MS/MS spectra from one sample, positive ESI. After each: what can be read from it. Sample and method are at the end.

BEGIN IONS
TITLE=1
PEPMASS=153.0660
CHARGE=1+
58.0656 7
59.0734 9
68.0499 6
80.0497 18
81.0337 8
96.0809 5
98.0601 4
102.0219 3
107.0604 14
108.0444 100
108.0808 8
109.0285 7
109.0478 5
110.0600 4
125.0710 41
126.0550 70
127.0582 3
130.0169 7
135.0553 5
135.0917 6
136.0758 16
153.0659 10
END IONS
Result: Ion C7H9N2O2+, likely [M+H]+ of C7H8N2O2; structure open. Eluted at 10 s.
Assigned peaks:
- m/z 68.0499 C4H6N+ (loss of C3H3NO2)
- m/z 80.0497 C5H6N+ (loss of C2H3NO2)
- m/z 81.0337 C5H5O+ (loss of C2H4N2O)
- m/z 107.0604 C6H7N2+ (loss of CH2O2)
- m/z 108.0444 C6H6NO+ (loss of CH3NO)
- m/z 109.0285 C6H5O2+ (loss of CH4N2)
- m/z 125.0710 C6H9N2O+ (loss of CO)
- m/z 126.0550 C6H8NO2+ (loss of HCN)
- m/z 135.0553 C7H7N2O+ (loss of H2O)
- m/z 153.0659 precursor

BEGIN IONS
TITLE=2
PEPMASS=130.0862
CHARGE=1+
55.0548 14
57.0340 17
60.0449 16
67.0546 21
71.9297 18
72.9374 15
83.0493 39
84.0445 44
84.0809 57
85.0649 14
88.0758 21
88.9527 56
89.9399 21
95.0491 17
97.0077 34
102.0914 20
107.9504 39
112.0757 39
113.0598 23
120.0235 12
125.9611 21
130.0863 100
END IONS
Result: Ion formula C6H12NO2+; adduct and structure open. Eluted at 10 s.
Possible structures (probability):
- 26% Afegostat, OCC1CNCC(O)C1O as [M+H-H2O]+
- 12% Nipecotic acid, O=C(O)C1CCCNC1 as [M+H]+
- 5% 2-aminocyclopentanecarboxylic acid, NC1CCCC1C(=O)O as [M+H]+
- 3% Isonipecotic acid, O=C(O)C1CCNCC1 as [M+H]+
- 54% not listed
Assigned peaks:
- m/z 55.0548 C4H7+ (loss of C2H5NO2)
- m/z 57.0340 C3H5O+ (loss of C3H7NO)
- m/z 60.0449 C2H6NO+ (loss of C4H6O)
- m/z 67.0546 C5H7+ (loss of CH5NO2)
- m/z 83.0493 C5H7O+ (loss of CH5NO)
- m/z 84.0445 C4H6NO+ (loss of C2H6O)
- m/z 84.0809 C5H10N+ (loss of CH2O2)
- m/z 85.0649 C5H9O+ (loss of CH3NO)
- m/z 88.0758 C4H10NO+ (loss of C2H2O)
- m/z 95.0491 C6H7O+ (loss of H2O + NH3)
- m/z 102.0914 C5H12NO+ (loss of CO)
- m/z 112.0757 C6H10NO+ (loss of H2O)
- m/z 113.0598 C6H9O2+ (loss of NH3)
- m/z 130.0863 precursor

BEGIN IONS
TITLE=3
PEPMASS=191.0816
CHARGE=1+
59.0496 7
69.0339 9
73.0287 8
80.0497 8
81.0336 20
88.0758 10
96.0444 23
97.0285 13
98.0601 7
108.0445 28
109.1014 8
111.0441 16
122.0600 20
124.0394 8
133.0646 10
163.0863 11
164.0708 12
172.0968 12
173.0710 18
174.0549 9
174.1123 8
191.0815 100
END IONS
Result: Ion formula C10H11N2O2+; adduct and structure open. Eluted at 11 s.
Assigned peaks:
- m/z 59.0496 C3H7O+
- m/z 69.0339 C4H5O+
- m/z 73.0287 C3H5O2+
- m/z 80.0497 C5H6N+
- m/z 81.0336 C5H5O+
- m/z 96.0444 C5H6NO+ (loss of C5H5NO)
- m/z 97.0285 C5H5O2+ (loss of C5H6N2)
- m/z 98.0601 C5H8NO+ (loss of C5H3NO)
- m/z 108.0445 C6H6NO+ (loss of C4H5NO)
- m/z 111.0441 C6H7O2+ (loss of C4H4N2)
- m/z 122.0600 C7H8NO+ (loss of C3H3NO)
- m/z 124.0394 C6H6NO2+ (loss of C4H5N)
- m/z 133.0646 C9H9O+ (loss of CH2N2O)
- m/z 163.0863 C9H11N2O+ (loss of CO)
- m/z 164.0708 C9H10NO2+ (loss of HCN)
- m/z 173.0710 C10H9N2O+ (loss of H2O)
- m/z 174.0549 C10H8NO2+ (loss of NH3)
- m/z 191.0815 precursor

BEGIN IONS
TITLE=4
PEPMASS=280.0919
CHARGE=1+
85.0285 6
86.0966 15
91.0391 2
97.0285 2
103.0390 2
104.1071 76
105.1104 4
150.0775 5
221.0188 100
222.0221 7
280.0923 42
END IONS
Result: Best structure, with high confidence: Glycero-3-phosphocholine, C[N+](C)(C)CCOP(=O)([O-])OCC(O)CO (C8H20NO6P, [M+Na]+). Likely class: Glycerophospholipids. Eluted at 16 s.
Possible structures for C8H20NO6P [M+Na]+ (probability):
- 97% Glycero-3-phosphocholine, C[N+](C)(C)CCOP(=O)([O-])OCC(O)CO
- 3% not listed
Assigned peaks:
- m/z 85.0285 C4H5O2+
- m/z 86.0966 C5H12N+
- m/z 104.1071 C5H14NO+ choline
- m/z 221.0188 C5H11NaO6P+ from *CCOP(=O)([O-])OCC(O)CO
- m/z 280.0923 precursor

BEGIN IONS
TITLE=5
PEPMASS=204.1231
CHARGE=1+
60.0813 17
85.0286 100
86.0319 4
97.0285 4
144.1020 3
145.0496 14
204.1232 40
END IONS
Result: Putatively Acetylcarnitine (C9H18NO4, [M]+): CC(=O)OC(CC(=O)O)C[N+](C)(C)C. Belongs to Lipids and lipid-like molecules > Fatty Acyls. Eluted at 16 s.
Assigned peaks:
- m/z 60.0813 C3H10N+ protonated trimethylamine
- m/z 85.0286 C4H5O2+ acylcarnitine marker
- m/z 144.1020 C7H14NO2+ (loss of C2H4O2)
- m/z 145.0496 C6H9O4+ from *CC(CC(=O)O)OC(C)=O
- m/z 204.1232 precursor

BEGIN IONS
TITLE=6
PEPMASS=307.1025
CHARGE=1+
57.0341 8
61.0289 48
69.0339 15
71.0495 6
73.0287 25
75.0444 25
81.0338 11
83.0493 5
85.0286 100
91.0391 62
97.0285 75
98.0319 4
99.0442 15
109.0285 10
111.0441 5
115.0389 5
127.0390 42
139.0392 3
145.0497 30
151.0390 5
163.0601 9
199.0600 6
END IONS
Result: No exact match. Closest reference: Melibiose, OCC1OC(OCC2OC(O)C(O)C(O)C2O)C(O)C(O)C1O ([M+H-H2O]+ 325.1129), shifted by -18.0106 (-H2O). 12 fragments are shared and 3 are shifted. Ion formula C12H19O9+. The formula is firmer than the structure. Eluted at 19 s.
Assigned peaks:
- m/z 57.0341 C3H5O+
- m/z 61.0289 C2H5O2+
- m/z 69.0339 C4H5O+
- m/z 71.0495 C4H7O+
- m/z 73.0287 C3H5O2+
- m/z 81.0338 C5H5O+
- m/z 85.0286 C4H5O2+
- m/z 91.0391 C3H7O3+
- m/z 97.0285 C5H5O2+
- m/z 99.0442 C5H7O2+
- m/z 109.0285 C6H5O2+
- m/z 115.0389 C5H7O3+
- m/z 127.0390 C6H7O3+
- m/z 145.0497 C6H9O4+
- m/z 163.0601 C6H11O5+

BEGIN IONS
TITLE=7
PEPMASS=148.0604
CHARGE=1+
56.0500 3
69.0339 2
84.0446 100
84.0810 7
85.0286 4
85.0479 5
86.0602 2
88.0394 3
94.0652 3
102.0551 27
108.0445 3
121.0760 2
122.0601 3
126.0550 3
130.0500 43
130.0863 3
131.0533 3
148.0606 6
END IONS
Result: Neutral formula C5H9NO4 ([M+H]+); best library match glutamic acid, SMILES NC(CCC(=O)O)C(=O)O. Isomers are not excluded. Class: Organic acids and derivatives > Carboxylic acids and derivatives. Eluted at 21 s.
Assigned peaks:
- m/z 56.0500 C3H6N+ (loss of C2H4O4)
- m/z 84.0446 C4H6NO+ (loss of CH2O2 + H2O)
- m/z 85.0286 C4H5O2+ (loss of CH5NO2)
- m/z 102.0551 C4H8NO2+ (loss of CH2O2)
- m/z 130.0500 C5H8NO3+ (loss of H2O)
- m/z 148.0606 precursor

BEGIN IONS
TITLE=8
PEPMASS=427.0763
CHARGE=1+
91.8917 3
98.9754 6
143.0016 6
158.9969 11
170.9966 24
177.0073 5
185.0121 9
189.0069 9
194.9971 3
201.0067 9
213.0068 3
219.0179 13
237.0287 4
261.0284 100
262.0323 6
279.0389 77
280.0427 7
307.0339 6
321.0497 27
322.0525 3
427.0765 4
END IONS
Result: No confident match or formula. Eluted at 22 s.

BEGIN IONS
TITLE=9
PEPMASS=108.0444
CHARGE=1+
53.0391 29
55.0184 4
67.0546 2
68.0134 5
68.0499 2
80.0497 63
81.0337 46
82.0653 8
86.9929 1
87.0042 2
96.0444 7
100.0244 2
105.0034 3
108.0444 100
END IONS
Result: Ion formula C6H6NO+; adduct and structure open. Eluted at 23 s.
Possible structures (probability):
- 18% 3-amino-4-hydroxycyclohexa-2,5-dien-1-one, NC1=CC(=O)C=CC1O as [M+H-H2O]+
- 5% Pyridine-3-carbaldehyde, O=Cc1cccnc1 as [M+H]+
- 77% not listed
Assigned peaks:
- m/z 53.0391 C4H5+ (loss of C2HNO)
- m/z 55.0184 C3H3O+ (loss of C3H3N)
- m/z 68.0134 C3H2NO+ (loss of C3H4)
- m/z 80.0497 C5H6N+ (loss of CO)
- m/z 81.0337 C5H5O+ (loss of HCN)
- m/z 108.0444 precursor

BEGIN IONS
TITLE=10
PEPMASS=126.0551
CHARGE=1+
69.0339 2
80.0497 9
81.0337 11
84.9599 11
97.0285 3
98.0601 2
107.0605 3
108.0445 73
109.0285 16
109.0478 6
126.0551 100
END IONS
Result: Ion formula C6H8NO2+; adduct and structure open. Likely class: Phenols. Eluted at 24 s.
Assigned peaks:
- m/z 80.0497 C5H6N+ (loss of CH2O2)
- m/z 81.0337 C5H5O+ (loss of CH3NO)
- m/z 108.0445 C6H6NO+ (loss of H2O)
- m/z 109.0285 C6H5O2+ (loss of NH3)
- m/z 126.0551 precursor

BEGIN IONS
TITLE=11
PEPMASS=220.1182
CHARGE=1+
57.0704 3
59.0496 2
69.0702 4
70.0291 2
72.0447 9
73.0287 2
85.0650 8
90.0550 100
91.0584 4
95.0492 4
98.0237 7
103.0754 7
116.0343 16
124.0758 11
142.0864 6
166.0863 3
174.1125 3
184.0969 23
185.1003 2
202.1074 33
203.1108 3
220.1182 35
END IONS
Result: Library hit: pantothenic acid; C9H17NO5; [M+H]+; CC(C)(CO)C(O)C(=O)NCCC(=O)O. Belongs to Organic oxygen compounds > Organooxygen compounds. Eluted at 31 s.
Assigned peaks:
- m/z 57.0704 C4H9+
- m/z 59.0496 C3H7O+
- m/z 69.0702 C5H9+
- m/z 70.0291 C3H4NO+
- m/z 72.0447 C3H6NO+
- m/z 73.0287 C3H5O2+
- m/z 85.0650 C5H9O+
- m/z 90.0550 C3H8NO2+
- m/z 95.0492 C6H7O+
- m/z 98.0237 C4H4NO2+
- m/z 103.0754 C5H11O2+ from *C(O)C(C)(C)CO
- m/z 116.0343 C4H6NO3+ from *C(=O)NCCC(=O)O
- m/z 124.0758 C7H10NO+ (loss of C2H8O4)
- m/z 142.0864 C7H12NO2+ (loss of C2H6O3)
- m/z 166.0863 C9H12NO2+ (loss of 3 H2O)
- m/z 174.1125 C8H16NO3+ (loss of CH2O2)
- m/z 184.0969 C9H14NO3+ (loss of 2 H2O)
- m/z 202.1074 C9H16NO4+ (loss of H2O)
- m/z 220.1182 precursor

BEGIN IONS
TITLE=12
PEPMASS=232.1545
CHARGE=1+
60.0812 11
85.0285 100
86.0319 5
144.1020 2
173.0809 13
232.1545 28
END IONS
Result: Lipid CAR 4:0 (C11H21NO4, [M+H]+), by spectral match. Class: acylcarnitine. Eluted at 36 s.
Assigned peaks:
- m/z 60.0812 C3H10N+
- m/z 85.0285 C4H5O2+
- m/z 144.1020 C7H14NO2+ (loss of C4H8O2)
- m/z 173.0809 C8H13O4+ (loss of C3H9N)
- m/z 232.1545 precursor

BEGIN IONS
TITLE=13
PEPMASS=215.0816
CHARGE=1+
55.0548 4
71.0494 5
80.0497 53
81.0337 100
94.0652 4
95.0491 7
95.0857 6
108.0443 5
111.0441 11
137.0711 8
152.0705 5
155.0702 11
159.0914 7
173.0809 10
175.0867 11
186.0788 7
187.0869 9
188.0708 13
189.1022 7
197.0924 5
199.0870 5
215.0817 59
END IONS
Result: Ion formula C12H11N2O2+; adduct and structure open. Eluted at 37 s.
Assigned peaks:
- m/z 55.0548 C4H7+
- m/z 71.0494 C4H7O+
- m/z 80.0497 C5H6N+
- m/z 81.0337 C5H5O+
- m/z 94.0652 C6H8N+
- m/z 95.0491 C6H7O+
- m/z 108.0443 C6H6NO+
- m/z 111.0441 C6H7O2+
- m/z 159.0914 C10H11N2+ (loss of C2O2)
- m/z 187.0869 C11H11N2O+ (loss of CO)
- m/z 188.0708 C11H10NO2+ (loss of HCN)
- m/z 215.0817 precursor

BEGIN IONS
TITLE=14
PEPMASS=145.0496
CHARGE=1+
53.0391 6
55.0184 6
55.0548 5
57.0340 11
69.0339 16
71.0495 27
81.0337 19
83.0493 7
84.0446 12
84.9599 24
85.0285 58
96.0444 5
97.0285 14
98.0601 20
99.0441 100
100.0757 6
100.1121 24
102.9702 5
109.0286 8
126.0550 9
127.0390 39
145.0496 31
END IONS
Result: Ion formula C6H9O4+; adduct and structure open. May be an in-source fragment. Eluted at 37 s.
Assigned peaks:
- m/z 53.0391 C4H5+ (loss of C2H4O4)
- m/z 55.0184 C3H3O+ (loss of C3H6O3)
- m/z 55.0548 C4H7+ (loss of C2H2O4)
- m/z 57.0340 C3H5O+ (loss of C3H4O3)
- m/z 69.0339 C4H5O+ (loss of C2H4O3)
- m/z 71.0495 C4H7O+ (loss of C2H2O3)
- m/z 81.0337 C5H5O+ (loss of CH2O2 + H2O)
- m/z 83.0493 C5H7O+ (loss of CH2O3)
- m/z 85.0285 C4H5O2+ (loss of C2H4O2)
- m/z 97.0285 C5H5O2+ (loss of CH4O2)
- m/z 99.0441 C5H7O2+ (loss of CH2O2)
- m/z 109.0286 C6H5O2+ (loss of 2 H2O)
- m/z 127.0390 C6H7O3+ (loss of H2O)
- m/z 145.0496 precursor

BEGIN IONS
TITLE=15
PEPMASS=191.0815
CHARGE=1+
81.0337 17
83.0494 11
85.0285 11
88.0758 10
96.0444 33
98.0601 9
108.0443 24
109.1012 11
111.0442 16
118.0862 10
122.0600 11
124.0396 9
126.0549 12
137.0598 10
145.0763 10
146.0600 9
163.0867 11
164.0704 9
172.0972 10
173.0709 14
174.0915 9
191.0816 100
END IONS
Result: Ion formula C10H11N2O2+; adduct and structure open. Eluted at 38 s.
Assigned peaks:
- m/z 81.0337 C5H5O+
- m/z 83.0494 C5H7O+
- m/z 85.0285 C4H5O2+
- m/z 96.0444 C5H6NO+ (loss of C5H5NO)
- m/z 98.0601 C5H8NO+ (loss of C5H3NO)
- m/z 108.0443 C6H6NO+ (loss of C4H5NO)
- m/z 111.0442 C6H7O2+ (loss of C4H4N2)
- m/z 122.0600 C7H8NO+ (loss of C3H3NO)
- m/z 124.0396 C6H6NO2+ (loss of C4H5N)
- m/z 126.0549 C6H8NO2+ (loss of C4H3N)
- m/z 137.0598 C8H9O2+ (loss of C2H2N2)
- m/z 145.0763 C9H9N2+ (loss of CH2O2)
- m/z 146.0600 C9H8NO+ (loss of CH3NO)
- m/z 163.0867 C9H11N2O+ (loss of CO)
- m/z 164.0704 C9H10NO2+ (loss of HCN)
- m/z 173.0709 C10H9N2O+ (loss of H2O)
- m/z 191.0816 precursor

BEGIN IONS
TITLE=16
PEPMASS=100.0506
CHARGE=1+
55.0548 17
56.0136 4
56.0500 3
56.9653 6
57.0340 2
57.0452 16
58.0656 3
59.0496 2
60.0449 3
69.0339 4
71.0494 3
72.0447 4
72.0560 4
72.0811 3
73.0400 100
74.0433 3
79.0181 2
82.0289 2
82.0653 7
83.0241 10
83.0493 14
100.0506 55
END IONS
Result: Ion C3H6N3O+, likely [M+H]+ of C3H5N3O; structure open. Eluted at 40 s.
Possible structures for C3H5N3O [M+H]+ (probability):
- 13% cyanomethylurea, N#CCNC(N)=O
- 7% 5-amino-1H-imidazol-4-ol, Nc1[nH]cnc1O
- 6% N=C1OC(=N)C1N (in silico)
- 5% 4-amino-1,3-dihydroimidazol-2-one, Nc1c[nH]c(=O)[nH]1
- 5% 2,5-dihydro-1H-1,3,5-triazin-6-one, O=C1NC=NCN1
- 64% not listed
Assigned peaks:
- m/z 57.0452 C2H5N2+ (loss of HNCO)
- m/z 73.0400 C2H5N2O+ (loss of HCN)
- m/z 83.0241 C3H3N2O+ (loss of NH3)
- m/z 100.0506 precursor

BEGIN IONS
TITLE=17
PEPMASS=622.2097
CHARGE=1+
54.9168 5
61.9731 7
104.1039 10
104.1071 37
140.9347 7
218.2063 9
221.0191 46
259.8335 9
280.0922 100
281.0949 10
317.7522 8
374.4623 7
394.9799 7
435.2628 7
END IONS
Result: Unassigned. Eluted at 41 s.

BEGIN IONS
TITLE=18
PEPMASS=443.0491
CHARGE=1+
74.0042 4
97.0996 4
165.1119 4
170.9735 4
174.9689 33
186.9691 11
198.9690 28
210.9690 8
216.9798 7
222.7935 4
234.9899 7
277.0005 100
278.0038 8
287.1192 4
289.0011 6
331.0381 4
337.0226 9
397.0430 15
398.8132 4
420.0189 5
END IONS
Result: No confident match or formula. Eluted at 44 s.

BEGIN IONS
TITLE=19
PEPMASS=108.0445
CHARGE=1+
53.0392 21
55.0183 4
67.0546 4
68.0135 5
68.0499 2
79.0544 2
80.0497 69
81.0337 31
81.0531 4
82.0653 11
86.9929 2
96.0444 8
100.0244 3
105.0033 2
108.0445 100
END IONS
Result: Ion formula C6H6NO+; adduct and structure open. Eluted at 48 s.
Possible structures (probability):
- 18% 3-amino-4-hydroxycyclohexa-2,5-dien-1-one, NC1=CC(=O)C=CC1O as [M+H-H2O]+
- 5% Pyridine-3-carbaldehyde, O=Cc1cccnc1 as [M+H]+
- 77% not listed
Assigned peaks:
- m/z 53.0392 C4H5+ (loss of C2HNO)
- m/z 55.0183 C3H3O+ (loss of C3H3N)
- m/z 68.0135 C3H2NO+ (loss of C3H4)
- m/z 80.0497 C5H6N+ (loss of CO)
- m/z 81.0337 C5H5O+ (loss of HCN)
- m/z 108.0445 precursor

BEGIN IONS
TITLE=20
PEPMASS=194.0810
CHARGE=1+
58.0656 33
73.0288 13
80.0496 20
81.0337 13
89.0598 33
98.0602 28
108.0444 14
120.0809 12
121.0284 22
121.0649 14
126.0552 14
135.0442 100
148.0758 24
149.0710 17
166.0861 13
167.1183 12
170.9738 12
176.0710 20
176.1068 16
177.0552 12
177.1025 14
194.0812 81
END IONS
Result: Ion formula C10H12NO3+; adduct and structure open. Eluted at 49 s.
Assigned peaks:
- m/z 58.0656 C3H8N+
- m/z 73.0288 C3H5O2+
- m/z 80.0496 C5H6N+
- m/z 81.0337 C5H5O+
- m/z 89.0598 C4H9O2+
- m/z 98.0602 C5H8NO+ (loss of C5H4O2)
- m/z 108.0444 C6H6NO+ (loss of C4H6O2)
- m/z 120.0809 C8H10N+ (loss of C2H2O3)
- m/z 121.0284 C7H5O2+ (loss of C3H7NO)
- m/z 121.0649 C8H9O+ (loss of C2H3NO2)
- m/z 126.0552 C6H8NO2+ (loss of C4H4O)
- m/z 135.0442 C8H7O2+ (loss of C2H5NO)
- m/z 148.0758 C9H10NO+ (loss of CH2O2)
- m/z 166.0861 C9H12NO2+ (loss of CO)
- m/z 176.0710 C10H10NO2+ (loss of H2O)
- m/z 177.0552 C10H9O3+ (loss of NH3)
- m/z 194.0812 precursor

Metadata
Organism or sample type: Homo sapiens
MS platform: Q Exactive
Material: human milk
